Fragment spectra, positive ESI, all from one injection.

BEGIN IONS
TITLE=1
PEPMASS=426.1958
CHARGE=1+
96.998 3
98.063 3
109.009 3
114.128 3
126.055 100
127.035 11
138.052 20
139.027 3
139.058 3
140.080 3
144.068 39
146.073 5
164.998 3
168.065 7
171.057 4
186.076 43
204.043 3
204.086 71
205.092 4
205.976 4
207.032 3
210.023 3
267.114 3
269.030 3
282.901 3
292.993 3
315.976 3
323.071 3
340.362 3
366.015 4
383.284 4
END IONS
Ion C17H32NO11+, likely [M+H]+ of C17H31NO11; structure open. Likely class: Organooxygen compounds. tR 53 s.
Candidates for C17H31NO11 [M+H]+, with the chance of each: CCCOC1OC(CO)C(O)C(OC2OC(CO)C(O)C(O)C2NC(C)=O)C1O, p=0.07; CCCOCC1OC(O)C(O)C(O)C1OC1OC(CO)C(O)C(O)C1NC(C)=O, p=0.05; CCCOC1C(OC2C(O)C(CO)OC(O)C2NC(C)=O)OC(CO)C(O)C1O, p=0.04; something else, p=0.84
Fragment ions: m/z 126.055 C6H8NO2+; m/z 168.065 C8H10NO3+; m/z 186.076 C8H12NO4+; m/z 204.086 C8H14NO5+

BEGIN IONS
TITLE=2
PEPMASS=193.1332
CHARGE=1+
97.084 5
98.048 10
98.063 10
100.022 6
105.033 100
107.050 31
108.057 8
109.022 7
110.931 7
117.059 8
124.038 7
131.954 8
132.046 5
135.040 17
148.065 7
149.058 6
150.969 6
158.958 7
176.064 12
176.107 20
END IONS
Ion C11H17N2O+, likely [M+H]+ of C11H16N2O; structure open. tR 55 s.
Candidates for C11H16N2O [M+H]+, with the chance of each: Aminobutyl benzamide, NCCCCNC(=O)c1ccccc1, p=0.30; something else, p=0.70
Fragment ions: m/z 105.033 C7H5O+ (C4H12N2 lost); m/z 176.107 C11H14NO+ (NH3 lost)

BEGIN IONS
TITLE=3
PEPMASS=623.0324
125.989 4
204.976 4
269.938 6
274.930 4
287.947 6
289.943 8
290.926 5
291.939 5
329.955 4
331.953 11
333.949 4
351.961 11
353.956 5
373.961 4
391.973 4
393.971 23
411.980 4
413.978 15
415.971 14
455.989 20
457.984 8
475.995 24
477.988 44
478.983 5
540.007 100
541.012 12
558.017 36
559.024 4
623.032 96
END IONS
Unassigned. tR 96 s.

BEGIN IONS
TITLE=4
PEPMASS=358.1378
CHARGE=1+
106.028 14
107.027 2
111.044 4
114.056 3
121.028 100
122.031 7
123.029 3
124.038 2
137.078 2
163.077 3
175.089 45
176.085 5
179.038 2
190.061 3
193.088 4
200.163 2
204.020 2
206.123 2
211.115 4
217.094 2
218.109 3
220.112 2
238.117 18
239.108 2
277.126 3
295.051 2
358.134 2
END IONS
Ion C18H20N3O5+, likely [M+H]+ of C18H19N3O5; structure open. Likely class: Carboxylic acids and derivatives. tR 142 s.
Fragment ions: m/z 106.028 C6H4NO+; m/z 121.028 C7H5O2+; m/z 238.117 C11H16N3O3+

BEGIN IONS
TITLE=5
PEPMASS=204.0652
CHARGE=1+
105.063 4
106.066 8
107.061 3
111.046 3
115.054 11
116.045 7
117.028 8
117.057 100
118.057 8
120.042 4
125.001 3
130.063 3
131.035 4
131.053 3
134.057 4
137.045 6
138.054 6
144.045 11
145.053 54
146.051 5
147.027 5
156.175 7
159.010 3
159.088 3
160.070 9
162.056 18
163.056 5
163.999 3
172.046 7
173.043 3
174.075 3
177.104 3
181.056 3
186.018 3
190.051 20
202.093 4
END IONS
Ion C11H10NO3+, likely [M+H]+ of C11H9NO3; structure open. tR 152 s.
Candidates for C11H9NO3 [M+H]+, with the chance of each: 2-methyl-1-oxo-1,2-dihydroisoquinoline-4-carboxylic acid, Cn1cc(C(=O)O)c2ccccc2c1=O, p=0.23; something else, p=0.77
Fragment ions: m/z 106.066 C7H8N+ (C4H2O3 lost); m/z 115.054 C9H7+ (C2H3NO3 lost); m/z 138.054 C7H8NO2+ (C4H2O lost); m/z 144.045 C9H6NO+ (C2H4O2 lost)

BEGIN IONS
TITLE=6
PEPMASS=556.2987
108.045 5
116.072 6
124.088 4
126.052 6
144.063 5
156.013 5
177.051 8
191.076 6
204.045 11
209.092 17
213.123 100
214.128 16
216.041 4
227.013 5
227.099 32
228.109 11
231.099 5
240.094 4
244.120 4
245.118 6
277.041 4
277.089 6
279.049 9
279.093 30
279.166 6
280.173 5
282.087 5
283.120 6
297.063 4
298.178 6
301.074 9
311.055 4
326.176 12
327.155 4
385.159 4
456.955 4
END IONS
Unknown. tR 159 s.

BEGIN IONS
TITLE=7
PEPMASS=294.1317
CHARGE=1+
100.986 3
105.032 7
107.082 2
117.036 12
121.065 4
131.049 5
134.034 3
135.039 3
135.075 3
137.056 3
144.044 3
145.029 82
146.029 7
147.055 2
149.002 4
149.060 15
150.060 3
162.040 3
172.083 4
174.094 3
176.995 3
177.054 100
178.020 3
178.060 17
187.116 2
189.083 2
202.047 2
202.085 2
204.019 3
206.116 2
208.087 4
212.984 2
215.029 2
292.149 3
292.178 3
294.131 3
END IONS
Ion formula C15H20NO5+; adduct and structure open. tR 185 s.
Fragment ions: m/z 131.049 C9H7O+; m/z 145.029 C9H5O2+; m/z 149.060 C9H9O2+; m/z 177.054 C10H9O3+; m/z 294.131 precursor

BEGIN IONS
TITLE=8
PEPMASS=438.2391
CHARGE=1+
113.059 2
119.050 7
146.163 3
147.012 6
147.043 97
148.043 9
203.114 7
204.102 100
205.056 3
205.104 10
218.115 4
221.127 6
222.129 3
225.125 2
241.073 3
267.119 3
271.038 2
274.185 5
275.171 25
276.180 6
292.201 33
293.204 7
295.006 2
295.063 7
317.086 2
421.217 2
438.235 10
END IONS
Level 3: C25H31N3O4 | [M+H]+ | Dicoumaroyl Spermidine or isomer | O=C(C=Cc1ccc(O)cc1)NCCCCNCCCNC(=O)C=Cc1ccc(O)cc1. tR 191 s.
Fragment ions: m/z 119.050 C8H7O+; m/z 147.043 C9H7O2+; m/z 204.102 C12H14NO2+; m/z 221.127 C12H17N2O2+; m/z 292.201 C16H26N3O2+; m/z 438.235 precursor

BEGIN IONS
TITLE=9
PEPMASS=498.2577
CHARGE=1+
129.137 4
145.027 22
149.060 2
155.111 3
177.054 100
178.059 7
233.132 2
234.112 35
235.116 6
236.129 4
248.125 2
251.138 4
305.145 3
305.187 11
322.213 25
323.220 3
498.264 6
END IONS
[M+H]+ of Di-feruloyl-spermidine (C27H35N3O6); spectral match. COc1cc(C=CC(=O)NCCCCNCCCNC(=O)C=Cc2ccc(O)c(OC)c2)ccc1O. tR 193 s.
Fragment ions: m/z 145.027 C9H5O2+; m/z 177.054 C10H9O3+ feruloyl acylium; m/z 234.112 C13H16NO3+ (*CCCNC(=O)C=Cc1ccc(O)c(OC)c1); m/z 323.220 C19H31O4+

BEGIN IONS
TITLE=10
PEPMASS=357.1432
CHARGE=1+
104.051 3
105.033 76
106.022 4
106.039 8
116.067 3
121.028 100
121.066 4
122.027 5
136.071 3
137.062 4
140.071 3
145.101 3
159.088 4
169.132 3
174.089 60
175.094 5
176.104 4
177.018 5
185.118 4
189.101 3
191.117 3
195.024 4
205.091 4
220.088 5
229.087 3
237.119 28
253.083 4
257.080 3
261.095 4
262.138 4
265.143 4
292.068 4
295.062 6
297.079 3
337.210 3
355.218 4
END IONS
Ion C19H21N2O5+, likely [M+H]+ of C19H20N2O5; structure open. Likely class: Benzene and substituted derivatives. tR 206 s.
Candidates for C19H20N2O5 [M+H]+, with the chance of each: O=C(NCCCC(NC(=O)c1ccc(O)cc1)C(=O)O)c1ccccc1 (in silico), p=0.07; O=C(NCCCC(NC(=O)c1ccccc1)C(=O)O)c1ccc(O)cc1 (in silico), p=0.05; O=C(NCCCC(NC(=O)c1ccccc1O)C(=O)O)c1ccccc1 (in silico), p=0.04; something else, p=0.84
Fragment ions: m/z 105.033 C7H5O+; m/z 121.028 C7H5O2+; m/z 177.018 C9H5O4+; m/z 253.083 C11H13N2O5+

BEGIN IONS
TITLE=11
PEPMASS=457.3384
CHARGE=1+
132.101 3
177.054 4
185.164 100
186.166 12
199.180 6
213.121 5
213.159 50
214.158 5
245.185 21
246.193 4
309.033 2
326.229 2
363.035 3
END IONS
Ion C23H45N4O5+, likely [M+H]+ of C23H44N4O5; structure open. tR 214 s.
Fragment ions: m/z 185.164 C10H21N2O+; m/z 199.180 C11H23N2O+; m/z 213.159 C11H21N2O2+; m/z 214.158 C15H20N+; m/z 245.185 C12H25N2O3+

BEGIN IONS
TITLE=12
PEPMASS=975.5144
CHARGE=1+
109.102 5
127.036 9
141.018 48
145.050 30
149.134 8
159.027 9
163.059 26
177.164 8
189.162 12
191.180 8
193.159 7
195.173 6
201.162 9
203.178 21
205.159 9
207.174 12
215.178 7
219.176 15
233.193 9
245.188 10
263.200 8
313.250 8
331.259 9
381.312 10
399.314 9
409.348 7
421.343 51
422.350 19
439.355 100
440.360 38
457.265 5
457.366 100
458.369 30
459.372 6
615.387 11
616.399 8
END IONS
Ion C48H79O20+, likely [M+H]+ of C48H78O20; structure open. tR 216 s.
Fragment ions: m/z 109.102 C8H13+; m/z 141.018 C6H5O4+; m/z 145.050 C6H9O4+; m/z 163.059 C6H11O5+; m/z 177.164 C13H21+; m/z 189.162 C14H21+; m/z 191.180 C14H23+; m/z 193.159 C13H21O+; m/z 195.173 C13H23O+; m/z 201.162 C15H21+; m/z 203.178 C15H23+; m/z 205.159 C14H21O+; m/z 207.174 C14H23O+; m/z 215.178 C16H23+; m/z 245.188 C17H25O+; m/z 263.200 C17H27O2+; m/z 313.250 C22H33O+; m/z 381.312 C27H41O+; m/z 409.348 C29H45O+; m/z 421.343 C30H45O+; m/z 439.355 C30H47O2+; m/z 457.265 C20H41O11+; m/z 457.366 C30H49O3+; m/z 615.387 C36H55O8+

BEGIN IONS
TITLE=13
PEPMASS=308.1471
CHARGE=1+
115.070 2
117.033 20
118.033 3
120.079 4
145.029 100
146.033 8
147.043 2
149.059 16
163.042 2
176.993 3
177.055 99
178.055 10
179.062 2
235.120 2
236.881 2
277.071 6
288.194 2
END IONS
Ion formula C16H22NO5+; adduct and structure open. tR 219 s.
Fragment ions: m/z 117.033 C8H5O+; m/z 145.029 C9H5O2+; m/z 149.059 C9H9O2+; m/z 177.055 C10H9O3+

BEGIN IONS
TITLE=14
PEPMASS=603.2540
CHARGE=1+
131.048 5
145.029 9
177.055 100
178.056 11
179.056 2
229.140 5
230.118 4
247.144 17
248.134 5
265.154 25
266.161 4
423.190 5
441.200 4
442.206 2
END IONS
Ion C30H39N2O11+, likely [M+H]+ of C30H38N2O11; structure open. tR 220 s.
Candidates for C30H38N2O11 [M+H]+, with the chance of each: COc1cc(C=CC(=O)NCCCCNC(=O)C=Cc2ccc(OC3OC(CO)C(O)C(O)C3O)c(OC)c2)ccc1O (in silico), p=0.16; something else, p=0.84
Fragment ions: m/z 131.048 C9H7O+; m/z 145.029 C9H5O2+; m/z 177.055 C10H9O3+; m/z 230.118 C14H16NO2+; m/z 247.144 C14H19N2O2+; m/z 265.154 C14H21N2O3+; m/z 423.190 C24H27N2O5+; m/z 441.200 C24H29N2O6+

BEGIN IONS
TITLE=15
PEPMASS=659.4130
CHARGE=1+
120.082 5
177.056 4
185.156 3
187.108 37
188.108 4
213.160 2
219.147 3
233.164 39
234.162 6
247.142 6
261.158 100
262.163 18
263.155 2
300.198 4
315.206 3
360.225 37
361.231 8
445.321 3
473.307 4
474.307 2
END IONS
Ion C34H55N6O7+, likely [M+H]+ of C34H54N6O7; structure open. Likely class: Polypeptides. tR 222 s.
Fragment ions: m/z 187.108 C8H15N2O3+; m/z 233.164 C14H21N2O+; m/z 261.158 C15H21N2O2+

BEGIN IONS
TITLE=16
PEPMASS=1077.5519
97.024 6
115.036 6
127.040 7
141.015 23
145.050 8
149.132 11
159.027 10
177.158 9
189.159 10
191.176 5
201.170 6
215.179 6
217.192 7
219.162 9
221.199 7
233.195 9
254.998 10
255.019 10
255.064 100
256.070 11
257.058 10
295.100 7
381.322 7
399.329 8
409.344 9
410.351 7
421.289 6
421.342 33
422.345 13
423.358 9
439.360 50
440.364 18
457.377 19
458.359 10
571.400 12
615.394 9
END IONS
Unknown. tR 228 s.

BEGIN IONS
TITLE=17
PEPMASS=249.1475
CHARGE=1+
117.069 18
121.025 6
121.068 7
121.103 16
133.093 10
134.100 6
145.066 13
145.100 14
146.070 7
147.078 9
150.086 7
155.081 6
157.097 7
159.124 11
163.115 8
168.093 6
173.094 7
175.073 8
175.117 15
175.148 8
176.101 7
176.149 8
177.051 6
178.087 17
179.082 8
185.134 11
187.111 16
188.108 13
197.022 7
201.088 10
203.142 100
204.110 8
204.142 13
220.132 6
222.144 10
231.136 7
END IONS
Ion formula C15H21O3+; adduct and structure open. tR 231 s.
Fragment ions: m/z 117.069 C9H9+; m/z 145.066 C10H9O+; m/z 145.100 C11H13+; m/z 175.073 C11H11O2+ (C4H10O lost); m/z 175.148 C13H19+ (C2H2O3 lost); m/z 187.111 C13H15O+ (C2H6O2 lost); m/z 203.142 C14H19O+ (CH2O2 lost); m/z 231.136 C15H19O2+ (H2O lost)

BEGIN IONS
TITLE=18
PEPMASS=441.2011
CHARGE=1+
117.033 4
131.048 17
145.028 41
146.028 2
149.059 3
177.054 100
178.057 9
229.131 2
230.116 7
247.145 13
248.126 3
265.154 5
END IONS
C24H28N2O6, [M+H]+: Diferuloyl putrescine or an isomer (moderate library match). COc1cc(C=CC(=O)NCCCCNC(=O)C=Cc2ccc(O)c(OC)c2)ccc1O. Compound class: Benzenoids > Phenols. tR 235 s.
Fragment ions: m/z 117.033 C8H5O+; m/z 145.028 C9H5O2+; m/z 149.059 C9H9O2+; m/z 177.054 C10H9O3+; m/z 247.145 C19H19+; m/z 248.126 C14H18NO3+; m/z 265.154 C14H21N2O3+

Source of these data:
Source given for the study: animalia
Mass spectrometer: maXis
Preparation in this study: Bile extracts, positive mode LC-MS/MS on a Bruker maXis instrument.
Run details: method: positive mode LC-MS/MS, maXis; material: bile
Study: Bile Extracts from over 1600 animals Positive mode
Tags: Bile Acids, Animals, Bile Salts
MassIVE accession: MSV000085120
